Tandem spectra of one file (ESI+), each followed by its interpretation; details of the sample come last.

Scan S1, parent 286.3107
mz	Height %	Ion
41.038	5	C3H5+
43.053	50	C3H7+
57.070	100	C4H9+
69.070	4	C5H9+
71.086	60	C5H11+
85.101	34	C6H13+
286.310	20	C18H40NO+ (precursor)
Assignment: Composition C18H40NO+; not identified further. Confidence 0.99. RT = 4.5 min

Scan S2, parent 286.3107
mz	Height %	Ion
41.038	24	C3H5+
43.054	94	C3H7+
55.054	4	C4H7+
57.070	100	C4H9+
71.086	6	C5H11+
Assignment: Composition C18H40NO+; not identified further. Confidence 0.93. RT = 4.5 min

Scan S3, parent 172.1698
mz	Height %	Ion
43.017	18	C2H3O+
43.053	29	C3H7+
46.986	10
55.934	42
57.070	35	C4H9+
60.044	100	C2H6NO+
72.937	14
88.014	15
89.937	10
90.976	34
95.936	9
96.961	24
113.963	13
116.106	8	C6H14NO+ (loss of C4H8)
119.017	10
130.161	7
132.003	15
172.172	14
Assignment: C10H22NO+; most likely C10H21NO as [M+H]+. No structure assigned. Confidence 0.96. RT = 4.5 min

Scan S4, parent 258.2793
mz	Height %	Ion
41.039	3
43.053	45	C3H7+
55.054	3
57.070	100	C4H9+
71.085	50	C5H11+
85.100	16	C6H13+
258.279	9	C16H36NO+ (precursor)
Assignment: Composition C16H36NO+; not identified further. Confidence 0.99. RT = 4.5 min

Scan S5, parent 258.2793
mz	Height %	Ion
41.038	32	C3H5+
43.053	100	C3H7+
57.070	91	C4H9+
Assignment: Composition C16H36NO+; not identified further. Confidence 0.96. RT = 4.5 min

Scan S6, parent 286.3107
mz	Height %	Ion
43.054	40	C3H7+
55.054	5	C4H7+
57.070	100	C4H9+
71.086	45	C5H11+
83.085	4	C6H11+
85.101	24	C6H13+
286.311	17	C18H40NO+ (precursor)
Assignment: Composition C18H40NO+; not identified further. Confidence 1.00. RT = 4.5 min

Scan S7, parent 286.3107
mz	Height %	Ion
41.038	30	C3H5+
43.054	100	C3H7+
55.054	3
57.070	87	C4H9+
71.085	10	C5H11+
Assignment: Composition C18H40NO+; not identified further. Confidence 0.93. RT = 4.5 min

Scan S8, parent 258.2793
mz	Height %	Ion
41.039	3
43.054	46	C3H7+
57.070	100	C4H9+
71.086	27	C5H11+
85.101	28	C6H13+
258.279	9	C16H36NO+ (precursor)
Assignment: Composition C16H36NO+; not identified further. Confidence 0.99. RT = 4.5 min

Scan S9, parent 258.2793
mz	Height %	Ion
41.038	23	C3H5+
43.054	100	C3H7+
55.054	4	C4H7+
57.070	70	C4H9+
71.086	6	C5H11+
Assignment: Composition C16H36NO+; not identified further. Confidence 0.96. RT = 4.5 min

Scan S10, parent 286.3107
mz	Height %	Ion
43.054	27	C3H7+
55.054	3
57.070	100	C4H9+
71.086	41	C5H11+
85.100	20	C6H13+
286.310	20	C18H40NO+ (precursor)
Assignment: Composition C18H40NO+; not identified further. Confidence 1.00. RT = 4.5 min

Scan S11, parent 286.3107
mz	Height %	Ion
41.038	17	C3H5+
43.054	100	C3H7+
55.054	4	C4H7+
57.070	80	C4H9+
71.085	5	C5H11+
Assignment: Composition C18H40NO+; not identified further. Confidence 0.93. RT = 4.5 min

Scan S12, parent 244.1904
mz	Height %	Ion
41.039	32	C3H5+
43.053	100	C3H7+
44.049	70	C2H6N+
55.054	13	C4H7+
57.069	24	C4H9+
58.066	17	C3H8N+
58.960	11
71.086	8	C5H11+
80.047	13
135.054	7
Assignment: C13H26NO3+; most likely C13H25NO3 as [M+H]+. No structure assigned. Likely class: Carboxylic acids and derivatives. Confidence 0.94. RT = 4.6 min

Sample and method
Source: Phaeobacter piscinae
Mass spectrometer: 6540 Q-TOF LC/MS
Preparation in this study: Cultures grown stagnant in IOCG medium at 25 C in 6-well plates, extracted, analysed by LC-MS/MS on an Agilent 6540 Q-TOF; five biological replicates per group.
Genotype: tdaB deletion mutant
Time: 72 h
Genome: PRJNA266107
Strain: S26
Dataset: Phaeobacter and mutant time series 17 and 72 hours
Keywords: Marine, Bacteria, Phaeobacter, Tropodithietic acid
